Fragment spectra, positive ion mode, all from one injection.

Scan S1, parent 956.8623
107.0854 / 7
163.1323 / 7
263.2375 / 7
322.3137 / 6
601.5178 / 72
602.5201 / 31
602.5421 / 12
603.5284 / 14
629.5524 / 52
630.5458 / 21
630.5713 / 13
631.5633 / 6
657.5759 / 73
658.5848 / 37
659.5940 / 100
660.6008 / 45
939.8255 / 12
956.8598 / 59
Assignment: The ion is C61H114NO6+. Class: Glycerolipids. Confidence 1.00. Retention time: 9.8 min. Collision energy 20.
Peak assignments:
- 956.8598 C61H114NO6+ precursor
- 659.5940 C43H79O4+
- 657.5759 C43H77O4+
- 631.5633 C41H75O4+
- 630.5713 C37H76NO6+
- 630.5458 C40H72NO4+
- 629.5524 C41H73O4+
- 601.5178 C39H69O4+
- 322.3137 C21H40NO+
- 263.2375 C18H31O+
- 163.1323 C8H19O3+
- 107.0854 C8H11+

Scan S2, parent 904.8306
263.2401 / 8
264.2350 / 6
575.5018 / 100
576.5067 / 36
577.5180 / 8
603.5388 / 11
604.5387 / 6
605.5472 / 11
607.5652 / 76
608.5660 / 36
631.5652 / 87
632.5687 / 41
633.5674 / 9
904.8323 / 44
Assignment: The ion is C57H110NO6+. Class: Glycerolipids. Confidence 1.00. Retention time: 9.8 min. Collision energy 20.
Peak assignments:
- 904.8323 C57H110NO6+ precursor
- 631.5652 C41H75O4+
- 607.5652 C39H75O4+
- 605.5472 C39H73O4+
- 603.5388 C39H71O4+
- 577.5180 C37H69O4+
- 575.5018 C37H67O4+

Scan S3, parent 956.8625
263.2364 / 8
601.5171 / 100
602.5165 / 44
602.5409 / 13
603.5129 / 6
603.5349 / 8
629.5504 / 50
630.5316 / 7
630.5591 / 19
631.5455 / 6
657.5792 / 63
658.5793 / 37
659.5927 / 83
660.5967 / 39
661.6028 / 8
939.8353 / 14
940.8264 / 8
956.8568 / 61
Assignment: The ion is C61H114NO6+. Class: Glycerolipids. Confidence 1.00. Retention time: 9.8 min. Collision energy 20.
Peak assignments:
- 956.8568 C61H114NO6+ precursor
- 940.8264 C60H110NO6+
- 939.8353 C61H111O6+
- 659.5927 C43H79O4+
- 658.5793 C42H76NO4+
- 657.5792 C43H77O4+
- 629.5504 C41H73O4+
- 603.5349 C39H71O4+
- 602.5409 C35H72NO6+
- 602.5165 C38H68NO4+
- 601.5171 C39H69O4+
- 263.2364 C18H31O+

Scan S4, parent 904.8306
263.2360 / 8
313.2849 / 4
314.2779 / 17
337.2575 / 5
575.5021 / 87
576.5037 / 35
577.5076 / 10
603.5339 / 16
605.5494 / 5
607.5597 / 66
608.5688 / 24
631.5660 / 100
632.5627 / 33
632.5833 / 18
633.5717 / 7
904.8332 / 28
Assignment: The ion is C57H110NO6+. Class: Glycerolipids. Confidence 1.00. Retention time: 9.8 min. Collision energy 20.
Peak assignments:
- 904.8332 C57H110NO6+ precursor
- 632.5833 C37H78NO6+
- 632.5627 C40H74NO4+
- 631.5660 C41H75O4+
- 605.5494 C39H73O4+
- 603.5339 C39H71O4+
- 575.5021 C37H67O4+
- 337.2575 C17H37O6+
- 263.2360 C18H31O+

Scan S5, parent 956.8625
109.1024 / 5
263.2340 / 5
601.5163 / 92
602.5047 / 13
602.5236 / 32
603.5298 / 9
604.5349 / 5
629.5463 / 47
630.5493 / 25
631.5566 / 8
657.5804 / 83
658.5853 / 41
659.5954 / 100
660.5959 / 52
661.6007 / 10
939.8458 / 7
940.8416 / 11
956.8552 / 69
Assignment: The ion is C61H114NO6+. Class: Glycerolipids. Confidence 1.00. Retention time: 9.9 min. Collision energy 20.
Peak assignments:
- 956.8552 C61H114NO6+ precursor
- 939.8458 C61H111O6+
- 660.5959 C42H78NO4+
- 659.5954 C43H79O4+
- 657.5804 C43H77O4+
- 630.5493 C40H72NO4+
- 629.5463 C41H73O4+
- 604.5349 C38H70NO4+
- 601.5163 C39H69O4+
- 109.1024 C8H13+

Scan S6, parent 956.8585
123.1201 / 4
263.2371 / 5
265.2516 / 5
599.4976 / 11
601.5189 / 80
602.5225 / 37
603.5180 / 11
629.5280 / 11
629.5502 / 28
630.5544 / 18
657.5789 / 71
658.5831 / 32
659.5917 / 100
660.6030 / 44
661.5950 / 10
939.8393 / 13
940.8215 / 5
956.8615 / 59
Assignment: The ion is C61H114NO6+. Class: Glycerolipids. Confidence 1.00. Retention time: 9.9 min. Collision energy 20.
Peak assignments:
- 956.8615 C61H114NO6+ precursor
- 939.8393 C61H111O6+
- 659.5917 C43H79O4+
- 657.5789 C43H77O4+
- 629.5502 C41H73O4+
- 601.5189 C39H69O4+
- 599.4976 C39H67O4+
- 265.2516 C18H33O+
- 263.2371 C18H31O+

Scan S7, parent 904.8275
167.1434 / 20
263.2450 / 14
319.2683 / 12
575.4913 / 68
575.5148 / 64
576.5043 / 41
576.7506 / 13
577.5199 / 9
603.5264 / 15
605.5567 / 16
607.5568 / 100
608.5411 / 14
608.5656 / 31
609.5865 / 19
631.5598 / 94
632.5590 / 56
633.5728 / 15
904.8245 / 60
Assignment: The ion is C57H110NO6+. Class: Glycerolipids. Confidence 0.92. Retention time: 9.9 min. Collision energy 20.
Peak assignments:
- 904.8245 C57H110NO6+ precursor
- 632.5590 C40H74NO4+
- 631.5598 C41H75O4+
- 609.5865 C39H77O4+
- 608.5656 C38H74NO4+
- 576.5043 C36H66NO4+
- 167.1434 C11H19O+

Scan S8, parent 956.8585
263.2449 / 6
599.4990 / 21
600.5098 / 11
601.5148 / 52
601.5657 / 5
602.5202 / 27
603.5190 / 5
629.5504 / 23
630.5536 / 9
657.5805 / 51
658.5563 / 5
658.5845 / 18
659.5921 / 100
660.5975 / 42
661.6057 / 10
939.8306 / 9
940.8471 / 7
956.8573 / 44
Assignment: The ion is C61H114NO6+. Class: Glycerolipids. Confidence 0.99. Retention time: 9.9 min. Collision energy 20.
Peak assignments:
- 956.8573 C61H114NO6+ precursor
- 939.8306 C61H111O6+
- 659.5921 C43H79O4+
- 657.5805 C43H77O4+
- 629.5504 C41H73O4+
- 602.5202 C38H68NO4+
- 601.5148 C39H69O4+
- 599.4990 C39H67O4+

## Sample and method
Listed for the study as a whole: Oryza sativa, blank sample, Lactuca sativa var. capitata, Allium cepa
Mass spectrometer: Waters Xevo G2 Q-Tof
This injection: organism: Fagopyrum esculentum; tissue: seed
Dataset: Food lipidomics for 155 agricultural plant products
